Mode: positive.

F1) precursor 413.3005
55.0547=16,
81.0700=22,
83.0854=19,
84.0808=315 = C5H10N+,
85.0843=80,
95.0852=26,
97.1016=13,
107.0852=12,
116.0340=249 = C4H6NO3+,
119.0867=12,
121.1011=14,
130.0856=16,
135.1170=19,
145.0606=1000 = C5H9N2O3+,
146.0644=21,
187.0715=48 = C7H11N2O4+,
193.1208=14,
365.4113=13,
372.1668=50,
395.2881=91,
396.2927=13,
402.1219=13,
413.3016=102 = C22H41N2O5+ (precursor)
-> Composition C22H41N2O5+; not identified further. tR 379 s.

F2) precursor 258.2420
57.0703=148 = C4H9+,
58.0656=38,
62.0604=129 = C2H8NO+,
71.0857=81 = C5H11+,
72.0446=135 = C3H6NO+,
85.1012=39,
86.0602=24,
90.0549=18,
212.2371=99 = C14H30N+,
230.2476=1000 = C14H32NO+,
231.2510=65,
240.2319=391 = C15H30NO+,
241.2350=23,
258.2423=813 = C15H32NO2+ (precursor)
-> C15H32NO2+; most likely C15H31NO2 as [M+H]+. No structure assigned. Likely class: Carboxylic acids and derivatives. tR 379 s.
Ranked candidates for C15H31NO2 [M+H]+: CCCCCCCCCCCCN(C=O)CCO (in silico): 0.20; other: 0.80

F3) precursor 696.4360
73.0650=24,
87.0440=165 = C4H7O2+,
89.0596=1000 = C4H9O2+,
90.0629=21,
107.0703=19,
117.0908=15,
131.0702=39,
133.0857=503,
134.0889=16,
175.0963=21,
177.1119=112 = C8H17O4+,
221.1382=13,
447.3458=14
-> [M+NH4]+ of C30H62O16: HO-PEG15-OH, OCCOCCOCCOCCOCCOCCOCCOCCOCCOCCOCCOCCOCCOCCOCCO, or an isomer much like it. tR 396 s.
Ranked candidates for C30H62O16 [M+NH4]+: HO-PEG15-OH, OCCOCCOCCOCCOCCOCCOCCOCCOCCOCCOCCOCCOCCOCCOCCO: 0.45; other: 0.55

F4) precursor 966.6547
57.0703=22,
87.0439=55 = C4H7O2+,
89.0597=244 = C4H9O2+,
95.0855=18,
131.0700=11,
133.0858=142,
177.1118=27,
227.2004=1000 = C14H27O2+,
228.2035=49
-> C46H96NO19+; most likely C46H92O19 as [M+NH4]+. No structure assigned. tR 396 s.
Ranked candidates for C46H92O19 [M+NH4]+: CCCCCCCCCCCC(=O)OCCOCCOCCOCCOCCOCCOCCOCCOCCOCCOCCOCCOCCOCCOCCOCCOCCO (in silico): 0.19; other: 0.81

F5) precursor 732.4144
57.0703=91,
67.0545=92 = C5H7+,
79.0542=201 = C6H7+,
81.0700=238 = C6H9+,
85.1010=71,
87.0440=207,
89.0597=1000 = C4H9O2+,
91.0542=190 = C7H7+,
93.0699=331 = C7H9+,
95.0855=288 = C7H11+,
105.0696=189 = C8H9+,
107.0854=294 = C8H11+,
109.1014=85 = C8H13+,
119.0856=199 = C9H11+,
121.1012=263 = C9H13+,
131.0855=370 = C10H11+,
133.0856=523,
133.1011=230,
135.1166=159 = C10H15+,
143.0857=94 = C11H11+,
145.1014=211 = C11H13+,
147.1166=267 = C11H15+,
159.1167=222 = C12H15+,
161.1323=260 = C12H17+,
171.1168=113 = C13H15+,
173.1322=175 = C13H17+,
177.1118=109,
185.1325=206 = C14H17+,
187.1477=112 = C14H19+,
197.1318=71 = C15H17+,
199.1482=88 = C15H19+,
201.1641=103 = C15H21+,
215.1799=77,
227.1791=81,
355.2626=492,
415.2830=216
-> Level 3: related to the [M+NH4]+ ion of Suavissimoside R1, CC1CCC2(C(=O)OC3OC(CO)C(O)C(O)C3O)CCC3(C)C(=CCC4C5(C)CC(O)C(O)C(C)(C(=O)O)C5CCC43C)C2C1(C)O, with +H2O2 (+34.0055 Da). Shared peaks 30, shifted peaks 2. That gives C36H58O14 ([M+NH4]+). The link is tentative. tR 412 s.

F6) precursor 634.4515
57.0703=175 = C4H9+,
67.0545=91 = C5H7+,
71.0858=338 = C5H11+,
81.0700=136 = C6H9+,
85.1012=210 = C6H13+,
87.0441=176 = C4H7O2+,
89.0597=1000 = C4H9O2+,
91.0542=84 = C7H7+,
93.0698=163 = C7H9+,
95.0854=162 = C7H11+,
105.0699=124 = C8H9+,
107.0854=123 = C8H11+,
109.1011=112 = C8H13+,
119.0854=132 = C9H11+,
121.0647=183 = C8H9O+,
121.1010=133 = C9H13+,
131.0854=111 = C10H11+,
133.0858=580,
133.1006=107,
135.1168=116 = C10H15+,
145.1011=100 = C11H13+,
147.0805=96 = C10H11O+,
147.1167=161 = C11H15+,
149.1325=92 = C11H17+,
159.1168=110 = C12H15+,
161.1322=141 = C12H17+,
165.0909=94 = C10H13O2+,
173.1323=132 = C13H17+,
175.1479=103 = C13H19+,
177.1121=134 = C8H17O4+,
187.1477=166 = C14H19+,
201.1636=139 = C15H21+,
247.2052=161 = C17H27O+,
257.2260=296 = C19H29+,
291.2313=246 = C19H31O2+,
317.2469=111 = C21H33O2+
-> [M+NH4]+ of C33H60O10: Nonoxynol-9, CCCCCCCCCc1ccc(OCCOCCOCCOCCOCCOCCOCCOCCOCCO)cc1, or an isomer much like it. tR 412 s.
Ranked candidates for C33H60O10 [M+NH4]+: Nonoxynol-9, CCCCCCCCCc1ccc(OCCOCCOCCOCCOCCOCCOCCOCCOCCO)cc1: 0.47; CCC(C)CC(C)(CC)c1ccc(OCCOCCOCCOCCOCCOCCOCCOCCOCCO)cc1: 0.07; CCC(C)CCC(CC)c1ccc(OCCOCCOCCOCCOCCOCCOCCOCCOCCO)cc1: 0.05; CCCCCCC(C)(C)c1ccc(OCCOCCOCCOCCOCCOCCOCCOCCOCCO)cc1: 0.04; other: 0.37

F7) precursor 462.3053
55.0547=61 = C4H7+,
57.0703=61 = C4H9+,
67.0545=231 = C5H7+,
69.0700=115 = C5H9+,
71.0858=71 = C5H11+,
79.0544=186 = C6H7+,
81.0700=394 = C6H9+,
83.0855=72 = C6H11+,
86.0599=19,
89.0594=52 = C4H9O2+,
93.0699=326 = C7H9+,
95.0854=549 = C7H11+,
96.0894=16,
97.1010=34,
107.0854=354 = C8H11+,
109.1011=474 = C8H13+,
110.1037=17,
121.1011=466 = C9H13+,
123.1167=279 = C9H15+,
133.0862=22,
135.1167=510 = C10H15+,
136.1195=17,
137.1323=23,
149.1323=561 = C11H17+,
150.1358=21,
163.1481=181 = C12H19+,
177.1635=74 = C13H21+,
205.1949=1000 = C15H25+,
206.1982=32,
227.2008=31,
265.2165=222 = C17H29O2+,
266.2189=20,
325.2358=192,
385.2589=35,
427.2892=18,
447.3510=22
-> C23H44NO8+; most likely C23H40O8 as [M+NH4]+. No structure assigned. tR 412 s.

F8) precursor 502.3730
57.0703=160 = C4H9+,
69.0703=16,
71.0858=359 = C5H11+,
85.1012=235 = C6H13+,
87.0441=68 = C4H7O2+,
89.0597=1000,
90.0630=16,
91.0540=27,
93.0699=48 = C7H9+,
119.0491=20,
119.0855=14,
121.0647=483 = C8H9O+,
133.0858=566,
134.0896=18,
135.0804=32,
147.0803=104 = C10H11O+,
149.0959=34,
163.1116=25,
165.0909=334 = C10H13O2+,
166.0939=15,
167.1064=16,
177.1121=138,
209.1172=126 = C12H17O3+,
247.2054=162 = C17H27O+,
271.1540=39,
291.2314=255,
292.2351=24,
315.1801=21,
335.2578=20,
359.2064=298 = C18H31O7+,
360.2098=22,
485.3477=83 = C27H49O7+
-> Composition C27H52NO7+; not identified further. Likely class: Benzene and substituted derivatives. tR 415 s.

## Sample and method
Organism: Homo sapiens
MS platform: Q Exactive
Time: visit 2
Treatment: baseline (normal sleep)
Extract: ethanol-water (9:1)
Method: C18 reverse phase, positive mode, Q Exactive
Material: stool
Title: ONR Primary - Stool
